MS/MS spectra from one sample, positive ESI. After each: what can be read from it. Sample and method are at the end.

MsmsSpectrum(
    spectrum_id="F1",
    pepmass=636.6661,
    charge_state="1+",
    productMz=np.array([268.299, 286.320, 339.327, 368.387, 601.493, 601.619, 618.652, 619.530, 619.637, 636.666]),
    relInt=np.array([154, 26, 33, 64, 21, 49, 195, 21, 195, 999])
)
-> Ion formula C42H86NO2+; adduct and structure open. (p = 0.97). Retention time: 556 s.
Fragment ions: 268.299 C18H38N+; 339.327 C22H43O2+; 618.652 C42H84NO+ (loss of H2O); 619.637 C42H83O2+ (loss of NH3); 636.666 C42H86NO2+ precursor
Candidates for C42H85NO2 [M+H]+, with the chance of each: 7% N-[(2S,3R)-3-hydroxyoctadecan-2-yl]tetracosanamide, CCCCCCCCCCCCCCCCCCCCCCCC(=O)NC(C)C(O)CCCCCCCCCCCCCCC; 7% N-(1-hydroxyoctadecan-2-yl)tetracosanamide, CCCCCCCCCCCCCCCCCCCCCCCC(=O)NC(CO)CCCCCCCCCCCCCCCC; 86% other

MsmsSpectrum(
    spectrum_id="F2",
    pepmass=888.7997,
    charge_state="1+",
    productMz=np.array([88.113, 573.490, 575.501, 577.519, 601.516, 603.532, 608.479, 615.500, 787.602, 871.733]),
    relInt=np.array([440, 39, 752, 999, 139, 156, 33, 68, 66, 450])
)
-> Ion formula C56H106NO6+; adduct and structure open. (p = 0.91). Retention time: 595 s.
Fragment ions: 575.501 C37H67O4+; 577.519 C37H69O4+; 603.532 C39H71O4+

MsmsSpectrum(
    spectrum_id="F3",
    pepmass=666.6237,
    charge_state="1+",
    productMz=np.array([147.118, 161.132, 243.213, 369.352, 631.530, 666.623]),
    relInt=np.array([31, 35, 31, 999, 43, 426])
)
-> Ion C45H80NO2+, likely [M+NH4]+ of C45H76O2; structure open. Likely class: Steroids and steroid derivatives. (p = 0.97). Retention time: 734 s.
Fragment ions: 369.352 C27H45+; 666.623 C45H80NO2+ precursor

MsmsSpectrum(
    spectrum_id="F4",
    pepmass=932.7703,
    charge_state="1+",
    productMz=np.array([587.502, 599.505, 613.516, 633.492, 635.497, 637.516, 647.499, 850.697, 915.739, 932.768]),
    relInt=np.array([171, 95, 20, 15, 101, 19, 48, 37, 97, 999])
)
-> The ion is best explained as C60H102NO6+. Retention time: 595 s.
Fragment ions: 587.502 C38H67O4+; 599.505 C39H67O4+; 633.492 C42H65O4+; 850.697 C54H92NO6+ (loss of C6H10); 932.768 C60H102NO6+ precursor

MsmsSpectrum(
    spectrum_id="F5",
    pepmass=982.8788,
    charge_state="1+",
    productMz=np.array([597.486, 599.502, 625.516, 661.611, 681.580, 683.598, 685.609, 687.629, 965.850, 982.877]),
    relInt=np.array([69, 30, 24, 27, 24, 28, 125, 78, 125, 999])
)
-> Level 3: TG 60:5 | C63H112O6 | [M+NH4]+. Retention time: 657 s.
Fragment ions: 597.486 C39H65O4+; 599.502 C39H67O4+; 661.611 C43H81O4+; 681.580 C45H77O4+; 683.598 C45H79O4+; 687.629 C45H83O4+; 965.850 C63H113O6+ (loss of NH3); 982.877 C63H116NO6+ precursor

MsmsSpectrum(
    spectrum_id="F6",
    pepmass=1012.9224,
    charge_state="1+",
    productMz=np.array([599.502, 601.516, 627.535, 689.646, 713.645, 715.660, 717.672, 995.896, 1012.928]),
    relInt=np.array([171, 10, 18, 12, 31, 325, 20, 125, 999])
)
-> Ion formula C65H122NO6+; adduct and structure open. Likely class: Glycerolipids. (p = 1.00). Retention time: 682 s.
Fragment ions: 599.502 C39H67O4+; 627.535 C41H71O4+; 713.645 C47H85O4+; 715.660 C47H87O4+; 1012.928 C65H122NO6+ precursor

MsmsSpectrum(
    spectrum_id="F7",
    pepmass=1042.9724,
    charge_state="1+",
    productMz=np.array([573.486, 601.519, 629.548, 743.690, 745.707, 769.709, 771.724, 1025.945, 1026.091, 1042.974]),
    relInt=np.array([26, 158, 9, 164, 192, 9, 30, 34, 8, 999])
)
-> Tentative composition C67H128NO6+. Retention time: 717 s.
Fragment ions: 601.519 C39H69O4+; 629.548 C41H73O4+; 743.690 C49H91O4+; 745.707 C49H93O4+; 769.709 C51H93O4+; 771.724 C51H95O4+; 1025.945 C67H125O6+ (loss of NH3); 1042.974 C67H128NO6+ precursor

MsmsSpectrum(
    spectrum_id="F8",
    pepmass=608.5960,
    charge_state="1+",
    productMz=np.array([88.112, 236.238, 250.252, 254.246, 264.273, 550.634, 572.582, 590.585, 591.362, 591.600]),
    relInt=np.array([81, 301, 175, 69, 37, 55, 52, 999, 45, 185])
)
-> Ion formula C39H78NO3+; adduct and structure open. Another ion of the same compound would help confirm this. (p = 0.93). Retention time: 495 s.
Fragment ions: 88.112 C5H14N+; 236.238 C16H30N+; 250.252 C17H32N+; 590.585 C39H76NO2+ (loss of H2O)

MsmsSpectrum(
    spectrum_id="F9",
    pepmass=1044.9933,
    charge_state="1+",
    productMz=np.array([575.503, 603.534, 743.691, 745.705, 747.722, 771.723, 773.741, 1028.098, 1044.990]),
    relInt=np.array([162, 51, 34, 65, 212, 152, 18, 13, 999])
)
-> Ion C67H130NO6+, likely [M+NH4]+ of C67H126O6; structure open. Likely class: Glycerolipids. (p = 0.96). Retention time: 735 s.
Fragment ions: 575.503 C37H67O4+; 603.534 C39H71O4+; 743.691 C49H91O4+; 745.705 C49H93O4+; 747.722 C49H95O4+; 771.723 C51H95O4+; 773.741 C51H97O4+; 1044.990 C67H130NO6+ precursor

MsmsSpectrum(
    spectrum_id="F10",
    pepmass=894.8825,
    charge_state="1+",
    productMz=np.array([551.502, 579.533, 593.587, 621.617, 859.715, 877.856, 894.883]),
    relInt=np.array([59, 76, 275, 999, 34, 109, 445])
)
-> Tentative composition C57H116NO5+. Retention time: 704 s.
Fragment ions: 593.587 C39H77O3+; 621.617 C41H81O3+; 877.856 C57H113O5+ (loss of NH3); 894.883 C57H116NO5+ precursor

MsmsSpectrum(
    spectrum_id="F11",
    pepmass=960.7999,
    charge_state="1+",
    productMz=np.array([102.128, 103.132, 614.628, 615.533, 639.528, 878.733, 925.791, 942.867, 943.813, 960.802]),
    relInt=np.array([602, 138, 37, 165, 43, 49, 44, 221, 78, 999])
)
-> Ion formula C62H106NO6+; adduct and structure open. (p = 1.00). Retention time: 619 s.
Fragment ions: 614.628 C42H80NO+; 615.533 C40H71O4+; 960.802 C62H106NO6+ precursor

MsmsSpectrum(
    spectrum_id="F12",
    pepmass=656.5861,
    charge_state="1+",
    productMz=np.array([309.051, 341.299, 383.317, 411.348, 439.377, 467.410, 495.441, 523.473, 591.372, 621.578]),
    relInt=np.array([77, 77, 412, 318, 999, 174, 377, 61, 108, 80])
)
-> Level 3: C39H74O6 | [M+NH4]+ | TG 36:0 or isomer. Compound class: triacylglycerol. Retention time: 522 s.
Fragment ions: 383.317 C23H43O4+; 411.348 C25H47O4+; 439.377 C27H51O4+; 467.410 C29H55O4+; 495.441 C31H59O4+

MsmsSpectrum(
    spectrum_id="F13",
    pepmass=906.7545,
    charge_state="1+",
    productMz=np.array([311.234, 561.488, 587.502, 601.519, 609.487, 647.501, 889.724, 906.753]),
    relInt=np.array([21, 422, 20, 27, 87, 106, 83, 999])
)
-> triacylglycerol; TG 55:8; C58H96O6; [M+NH4]+. Sum composition; the individual chains are not resolved. Retention time: 595 s.
Fragment ions: 561.488 C36H65O4+; 587.502 C38H67O4+; 601.519 C39H69O4+; 609.487 C40H65O4+; 647.501 C43H67O4+; 889.724 C58H97O6+ (loss of NH3); 906.753 C58H100NO6+ precursor

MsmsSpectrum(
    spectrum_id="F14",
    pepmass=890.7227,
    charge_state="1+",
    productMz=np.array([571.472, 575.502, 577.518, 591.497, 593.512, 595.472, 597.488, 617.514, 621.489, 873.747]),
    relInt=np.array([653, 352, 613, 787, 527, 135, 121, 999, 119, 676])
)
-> Tentative composition C57H96NO6+. Retention time: 570 s.
Fragment ions: 571.472 C37H63O4+; 575.502 C37H67O4+; 577.518 C37H69O4+; 591.497 C37H67O5+; 593.512 C37H69O5+; 595.472 C39H63O4+; 597.488 C39H65O4+; 617.514 C39H69O5+; 621.489 C41H65O4+

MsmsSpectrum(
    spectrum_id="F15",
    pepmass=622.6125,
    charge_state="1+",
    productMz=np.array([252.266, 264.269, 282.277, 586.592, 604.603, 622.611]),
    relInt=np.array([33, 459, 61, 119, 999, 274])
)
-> Ion formula C40H80NO3+; adduct and structure open. Likely class: Sphingolipids. (p = 1.00). Retention time: 507 s.
Fragment ions: 264.269 C18H34N+; 586.592 C40H76NO+ (loss of 2 H2O); 604.603 C40H78NO2+ (loss of H2O); 622.611 C40H80NO3+ precursor

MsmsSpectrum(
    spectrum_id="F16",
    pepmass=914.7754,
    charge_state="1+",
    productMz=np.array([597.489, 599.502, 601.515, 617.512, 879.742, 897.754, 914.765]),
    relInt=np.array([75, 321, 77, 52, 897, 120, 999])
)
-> Ion C57H104NO7+, likely [M+NH4]+ of C57H100O7; structure open. Likely class: Glycerolipids. (p = 0.96). Retention time: 536 s.
Fragment ions: 597.489 C39H65O4+; 599.502 C39H67O4+; 617.512 C39H69O5+; 879.742 C57H99O6+ (loss of H2O + NH3); 897.754 C57H101O7+ (loss of NH3)

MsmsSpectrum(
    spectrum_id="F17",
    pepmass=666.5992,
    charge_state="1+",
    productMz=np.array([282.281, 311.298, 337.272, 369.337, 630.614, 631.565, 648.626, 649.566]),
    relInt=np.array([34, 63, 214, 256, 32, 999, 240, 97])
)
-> DG 18:2_20:0, C41H76O5, [M+NH4]+; diacylglycerol by its class-specific fragments. Retention time: 495 s.
Fragment ions: 369.337 C23H45O3+; 631.565 C41H75O4+ (loss of H2O + NH3)

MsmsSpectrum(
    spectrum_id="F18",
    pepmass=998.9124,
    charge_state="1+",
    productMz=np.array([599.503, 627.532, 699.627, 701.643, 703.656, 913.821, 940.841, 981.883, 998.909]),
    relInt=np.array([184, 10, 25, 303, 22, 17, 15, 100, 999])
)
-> Level 3: TG 61:4 | C64H116O6 | [M+NH4]+. Sum composition; the individual chains are not resolved. Retention time: 675 s.
Fragment ions: 599.503 C39H67O4+; 699.627 C46H83O4+; 701.643 C46H85O4+; 913.821 C59H109O6+ (loss of C5H11N); 981.883 C64H117O6+ (loss of NH3); 998.909 C64H120NO6+ precursor

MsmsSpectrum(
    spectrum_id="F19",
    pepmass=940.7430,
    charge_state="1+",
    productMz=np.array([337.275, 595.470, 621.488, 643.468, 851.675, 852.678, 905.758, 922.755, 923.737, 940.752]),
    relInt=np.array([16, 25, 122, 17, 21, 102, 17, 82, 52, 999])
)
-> Level 4: C61H98NO6+. Retention time: 567 s.
Fragment ions: 337.275 C21H37O3+; 595.470 C39H63O4+; 621.488 C41H65O4+; 851.675 C61H87O2+ (loss of H11NO4); 852.678 C61H88O2+•; 923.737 C61H97NO5+•; 940.752 C61H98NO6+ precursor

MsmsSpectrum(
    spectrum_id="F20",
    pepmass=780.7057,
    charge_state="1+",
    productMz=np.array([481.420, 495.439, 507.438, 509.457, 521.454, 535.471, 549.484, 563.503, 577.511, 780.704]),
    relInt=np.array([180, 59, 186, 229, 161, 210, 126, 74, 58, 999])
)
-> Formula only (level 4): ion C48H94NO6+; adduct uncertain. Retention time: 594 s.
Fragment ions: 495.439 C31H59O4+; 509.457 C32H61O4+; 535.471 C34H63O4+; 563.503 C36H67O4+; 577.511 C36H67NO4+•; 780.704 C48H94NO6+ precursor

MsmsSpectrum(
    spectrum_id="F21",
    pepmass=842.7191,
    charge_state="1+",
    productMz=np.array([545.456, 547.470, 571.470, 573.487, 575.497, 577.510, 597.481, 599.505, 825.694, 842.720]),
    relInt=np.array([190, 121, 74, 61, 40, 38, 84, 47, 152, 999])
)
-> Ion formula C53H96NO6+; adduct and structure open. Likely class: Glycerolipids. (p = 1.00). Retention time: 579 s.
Fragment ions: 545.456 C35H61O4+; 571.470 C37H63O4+; 573.487 C37H65O4+; 577.510 C36H67NO4+•; 599.505 C39H67O4+; 825.694 C53H93O6+ (loss of NH3); 842.720 C53H96NO6+ precursor

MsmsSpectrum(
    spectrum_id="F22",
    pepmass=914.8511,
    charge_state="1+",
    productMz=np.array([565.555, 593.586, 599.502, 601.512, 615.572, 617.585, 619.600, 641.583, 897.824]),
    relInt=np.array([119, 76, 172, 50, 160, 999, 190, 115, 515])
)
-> Ion C59H112NO5+, likely [M+NH4]+ of C59H108O5; structure open. Likely class: Glycerolipids. (p = 0.92). Retention time: 664 s.
Fragment ions: 565.555 C37H73O3+; 593.586 C39H77O3+; 615.572 C41H75O3+; 617.585 C41H77O3+; 897.824 C59H109O5+ (loss of NH3)

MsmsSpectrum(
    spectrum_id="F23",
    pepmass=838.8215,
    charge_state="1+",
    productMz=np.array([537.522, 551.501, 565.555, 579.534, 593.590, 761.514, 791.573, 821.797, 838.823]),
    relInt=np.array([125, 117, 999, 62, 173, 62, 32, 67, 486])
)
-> Tentative composition C53H108NO5+. Retention time: 671 s.
Fragment ions: 537.522 C35H69O3+; 565.555 C37H73O3+; 593.590 C39H77O3+; 821.797 C53H105O5+ (loss of NH3); 838.823 C53H108NO5+ precursor

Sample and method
Organism or sample type: Mus musculus
Study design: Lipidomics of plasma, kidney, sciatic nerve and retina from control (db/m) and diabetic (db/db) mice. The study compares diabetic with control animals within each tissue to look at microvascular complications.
Health: diabetic
Enos background: +/+
Material: plasma
Genotype: db/db
Dataset: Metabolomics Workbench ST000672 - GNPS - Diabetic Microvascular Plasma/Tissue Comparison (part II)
